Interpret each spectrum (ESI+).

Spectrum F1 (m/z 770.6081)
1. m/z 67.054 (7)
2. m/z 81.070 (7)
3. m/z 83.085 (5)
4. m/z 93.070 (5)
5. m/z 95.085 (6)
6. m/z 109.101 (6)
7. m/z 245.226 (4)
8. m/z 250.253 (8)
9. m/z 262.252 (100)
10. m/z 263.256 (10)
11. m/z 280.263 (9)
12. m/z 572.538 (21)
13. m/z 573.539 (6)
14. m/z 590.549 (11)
[M+H]+ of HexCer 38:2;O3, C44H83NO9. Estimated probability 0.92. Retention time: 10.6 min.
Annotated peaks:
m/z 590.549 C38H72NO3+
m/z 572.538 C38H70NO2+
m/z 280.263 C18H34NO+
m/z 262.252 C18H32N+
m/z 250.253 C17H32N+
m/z 245.226 C18H29+
m/z 109.101 C8H13+
m/z 95.085 C7H11+
m/z 93.070 C7H9+
m/z 83.085 C6H11+
m/z 81.070 C6H9+
m/z 67.054 C5H7+

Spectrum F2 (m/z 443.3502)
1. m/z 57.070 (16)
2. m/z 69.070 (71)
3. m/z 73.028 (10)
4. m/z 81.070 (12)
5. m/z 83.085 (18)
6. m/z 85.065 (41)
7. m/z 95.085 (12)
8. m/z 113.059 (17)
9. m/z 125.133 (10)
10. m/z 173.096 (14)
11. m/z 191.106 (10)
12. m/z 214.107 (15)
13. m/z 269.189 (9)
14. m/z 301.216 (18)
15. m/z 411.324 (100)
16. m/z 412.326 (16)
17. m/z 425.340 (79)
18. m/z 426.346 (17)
Composition C29H47O3+; not identified further. Estimated probability 1.00. Retention time: 9.9 min.
Annotated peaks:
m/z 425.340 C29H45O2+
m/z 411.324 C28H43O2+
m/z 301.216 C20H29O2+
m/z 269.189 C19H25O+
m/z 191.106 C12H15O2+
m/z 173.096 C12H13O+
m/z 125.133 C9H17+
m/z 113.059 C6H9O2+
m/z 95.085 C7H11+
m/z 85.065 C5H9O+
m/z 83.085 C6H11+
m/z 81.070 C6H9+
m/z 73.028 C3H5O2+
m/z 69.070 C5H9+
m/z 57.070 C4H9+

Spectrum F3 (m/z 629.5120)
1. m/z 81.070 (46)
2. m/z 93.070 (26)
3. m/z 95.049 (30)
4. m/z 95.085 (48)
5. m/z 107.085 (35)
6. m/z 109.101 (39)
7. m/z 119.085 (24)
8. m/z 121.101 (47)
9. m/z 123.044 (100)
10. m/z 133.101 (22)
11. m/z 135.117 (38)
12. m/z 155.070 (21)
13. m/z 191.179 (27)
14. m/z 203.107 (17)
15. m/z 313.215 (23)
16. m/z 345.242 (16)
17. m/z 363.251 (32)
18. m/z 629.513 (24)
Composition C40H69O5+; not identified further. Estimated probability 0.93. Retention time: 11.9 min.
Annotated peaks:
m/z 629.513 precursor
m/z 345.242 C22H33O3+
m/z 313.215 C21H29O2+
m/z 203.107 C13H15O2+
m/z 191.179 C14H23+
m/z 155.070 C8H11O3+
m/z 135.117 C10H15+
m/z 133.101 C10H13+
m/z 123.044 C7H7O2+
m/z 119.085 C9H11+
m/z 109.101 C8H13+
m/z 107.085 C8H11+
m/z 95.085 C7H11+
m/z 95.049 C6H7O+
m/z 93.070 C7H9+
m/z 81.070 C6H9+

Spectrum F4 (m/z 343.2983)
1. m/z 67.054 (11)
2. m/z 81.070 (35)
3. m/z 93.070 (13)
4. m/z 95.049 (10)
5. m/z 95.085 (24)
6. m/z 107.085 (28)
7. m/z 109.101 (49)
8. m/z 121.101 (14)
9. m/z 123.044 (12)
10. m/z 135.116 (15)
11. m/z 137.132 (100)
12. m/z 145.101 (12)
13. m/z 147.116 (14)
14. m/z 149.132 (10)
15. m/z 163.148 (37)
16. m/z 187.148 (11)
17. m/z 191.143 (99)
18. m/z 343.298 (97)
Composition C24H39O+; not identified further. Estimated probability 0.99. Retention time: 9.5 min.
Annotated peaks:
m/z 343.298 precursor
m/z 191.143 C13H19O+
m/z 187.148 C14H19+
m/z 163.148 C12H19+
m/z 149.132 C11H17+
m/z 147.116 C11H15+
m/z 145.101 C11H13+
m/z 137.132 C10H17+
m/z 135.116 C10H15+
m/z 109.101 C8H13+
m/z 107.085 C8H11+
m/z 95.085 C7H11+
m/z 95.049 C6H7O+
m/z 93.070 C7H9+
m/z 81.070 C6H9+
m/z 67.054 C5H7+

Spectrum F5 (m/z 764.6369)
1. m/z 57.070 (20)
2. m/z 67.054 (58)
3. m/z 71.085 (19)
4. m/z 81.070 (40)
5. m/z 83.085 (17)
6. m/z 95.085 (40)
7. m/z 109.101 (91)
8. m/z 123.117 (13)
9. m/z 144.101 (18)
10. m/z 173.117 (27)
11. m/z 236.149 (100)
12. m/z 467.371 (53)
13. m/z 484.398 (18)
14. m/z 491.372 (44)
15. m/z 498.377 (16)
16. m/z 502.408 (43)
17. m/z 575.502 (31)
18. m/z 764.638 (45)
Fragments are those of a DGTS or DGTA betaine lipid. Mass fits DGTS 36:2, C46H85NO7, as [M+H]+. Only the total of carbons and double bonds is known. Retention time: 10.9 min.
Annotated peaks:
m/z 764.638 precursor
m/z 575.502 C37H67O4+
m/z 502.408 C28H56NO6+
m/z 498.377 C28H52NO6+
m/z 491.372 C30H51O5+
m/z 484.398 C28H54NO5+
m/z 467.371 C28H51O5+
m/z 236.149 C10H22NO5+
m/z 173.117 C9H17O3+
m/z 144.101 C7H14NO2+
m/z 123.117 C9H15+
m/z 109.101 C8H13+
m/z 95.085 C7H11+
m/z 83.085 C6H11+
m/z 81.070 C6H9+
m/z 71.085 C5H11+
m/z 67.054 C5H7+
m/z 57.070 C4H9+

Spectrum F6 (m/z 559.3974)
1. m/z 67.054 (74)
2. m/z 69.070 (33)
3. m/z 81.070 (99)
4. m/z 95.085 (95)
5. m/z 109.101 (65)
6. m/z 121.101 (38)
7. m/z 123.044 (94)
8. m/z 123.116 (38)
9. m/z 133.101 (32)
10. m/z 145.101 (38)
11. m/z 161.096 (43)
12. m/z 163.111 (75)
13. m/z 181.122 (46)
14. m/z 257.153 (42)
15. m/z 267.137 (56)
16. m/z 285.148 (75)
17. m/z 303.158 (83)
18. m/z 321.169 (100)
Best ion formula, uncertain: C34H55O6+. Estimated probability 0.82. Retention time: 9.4 min.
Annotated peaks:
m/z 321.169 C18H25O5+
m/z 303.158 C18H23O4+
m/z 285.148 C18H21O3+
m/z 267.137 C18H19O2+
m/z 257.153 C17H21O2+
m/z 181.122 C11H17O2+
m/z 163.111 C11H15O+
m/z 161.096 C11H13O+
m/z 145.101 C11H13+
m/z 133.101 C10H13+
m/z 123.116 C9H15+
m/z 123.044 C7H7O2+
m/z 109.101 C8H13+
m/z 95.085 C7H11+
m/z 81.070 C6H9+
m/z 69.070 C5H9+
m/z 67.054 C5H7+

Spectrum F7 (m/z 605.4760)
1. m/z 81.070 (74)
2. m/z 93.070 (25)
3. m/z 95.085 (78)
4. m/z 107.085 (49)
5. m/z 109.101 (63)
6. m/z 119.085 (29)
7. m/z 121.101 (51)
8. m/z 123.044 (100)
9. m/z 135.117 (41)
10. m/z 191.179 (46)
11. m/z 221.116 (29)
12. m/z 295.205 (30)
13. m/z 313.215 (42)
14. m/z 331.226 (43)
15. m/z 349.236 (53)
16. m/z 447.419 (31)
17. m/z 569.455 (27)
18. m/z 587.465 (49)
Ion C37H65O6+, likely [M+H]+ of C37H64O6; structure open. Estimated probability 0.96. Retention time: 10.2 min.
Annotated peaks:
m/z 587.465 C37H63O5+
m/z 569.455 C37H61O4+
m/z 447.419 C30H55O2+
m/z 349.236 C21H33O4+
m/z 331.226 C21H31O3+
m/z 313.215 C21H29O2+
m/z 295.205 C21H27O+
m/z 221.116 C13H17O3+
m/z 191.179 C14H23+
m/z 135.117 C10H15+
m/z 123.044 C7H7O2+
m/z 119.085 C9H11+
m/z 109.101 C8H13+
m/z 107.085 C8H11+
m/z 95.085 C7H11+
m/z 93.070 C7H9+
m/z 81.070 C6H9+

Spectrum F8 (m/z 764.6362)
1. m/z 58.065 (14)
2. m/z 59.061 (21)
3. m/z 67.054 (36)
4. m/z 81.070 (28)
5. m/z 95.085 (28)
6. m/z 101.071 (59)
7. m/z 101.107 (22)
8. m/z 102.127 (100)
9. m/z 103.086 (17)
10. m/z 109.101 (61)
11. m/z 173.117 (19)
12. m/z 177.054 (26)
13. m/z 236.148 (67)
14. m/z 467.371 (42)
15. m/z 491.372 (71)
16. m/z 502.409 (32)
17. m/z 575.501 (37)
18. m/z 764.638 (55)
Lipid: DGTS 36:2 (C46H85NO7, [M+H]+). Sum composition; the individual chains are not resolved. Retention time: 11.2 min.
Annotated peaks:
m/z 764.638 precursor
m/z 575.501 C37H67O4+
m/z 502.409 C28H56NO6+
m/z 491.372 C30H51O5+
m/z 467.371 C28H51O5+
m/z 236.148 C10H22NO5+
m/z 177.054 C10H9O3+
m/z 173.117 C9H17O3+
m/z 109.101 C8H13+
m/z 102.127 C6H16N+
m/z 95.085 C7H11+
m/z 81.070 C6H9+
m/z 67.054 C5H7+
m/z 58.065 C3H8N+

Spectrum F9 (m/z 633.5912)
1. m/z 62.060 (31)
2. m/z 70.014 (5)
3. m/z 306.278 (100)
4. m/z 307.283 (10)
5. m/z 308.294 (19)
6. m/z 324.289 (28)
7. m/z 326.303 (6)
Best ion formula, uncertain: C40H77N2O3+. This ion alone may not settle the call. Estimated probability 0.53. Retention time: 11.5 min.
Annotated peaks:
m/z 324.289 C20H38NO2+
m/z 308.294 C20H38NO+
m/z 306.278 C20H36NO+
m/z 62.060 C2H8NO+

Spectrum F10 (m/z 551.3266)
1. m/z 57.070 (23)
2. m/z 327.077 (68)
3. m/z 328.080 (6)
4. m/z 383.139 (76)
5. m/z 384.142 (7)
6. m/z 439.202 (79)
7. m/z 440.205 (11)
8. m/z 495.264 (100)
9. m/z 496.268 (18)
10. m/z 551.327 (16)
Composition C34H48O4P+; not identified further. Estimated probability 0.99. Retention time: 11.4 min.
Annotated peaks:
m/z 551.327 precursor
m/z 495.264 C30H40O4P+
m/z 439.202 C26H32O4P+
m/z 383.139 C22H24O4P+
m/z 327.077 C18H16O4P+
m/z 57.070 C4H9+

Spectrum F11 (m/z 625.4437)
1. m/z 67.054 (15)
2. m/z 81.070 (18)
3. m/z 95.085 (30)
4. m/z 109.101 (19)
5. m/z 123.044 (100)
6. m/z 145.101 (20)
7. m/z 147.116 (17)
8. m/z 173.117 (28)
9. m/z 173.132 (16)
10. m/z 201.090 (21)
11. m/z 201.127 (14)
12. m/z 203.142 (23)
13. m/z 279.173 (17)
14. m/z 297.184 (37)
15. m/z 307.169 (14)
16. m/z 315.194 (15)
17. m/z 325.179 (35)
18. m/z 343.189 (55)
Ion C39H61O6+, likely [M+H]+ of C39H60O6; structure open. Estimated probability 0.77. Retention time: 9.8 min.
Annotated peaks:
m/z 343.189 C21H27O4+
m/z 325.179 C21H25O3+
m/z 315.194 C20H27O3+
m/z 307.169 C21H23O2+
m/z 297.184 C20H25O2+
m/z 279.173 C20H23O+
m/z 203.142 C14H19O+
m/z 201.127 C14H17O+
m/z 201.090 C13H13O2+
m/z 173.132 C13H17+
m/z 173.117 C9H17O3+
m/z 147.116 C11H15+
m/z 145.101 C11H13+
m/z 123.044 C7H7O2+
m/z 109.101 C8H13+
m/z 95.085 C7H11+
m/z 81.070 C6H9+
m/z 67.054 C5H7+

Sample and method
Species: Alternaria
MS platform: Q Exactive
Method: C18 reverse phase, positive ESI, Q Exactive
Time: 3 weeks
Extract: ethyl acetate
Material: fungal culture extract
Title: Chemical and Genetic Fungal Diversity
Tags: LCMS, ALTERNARIA
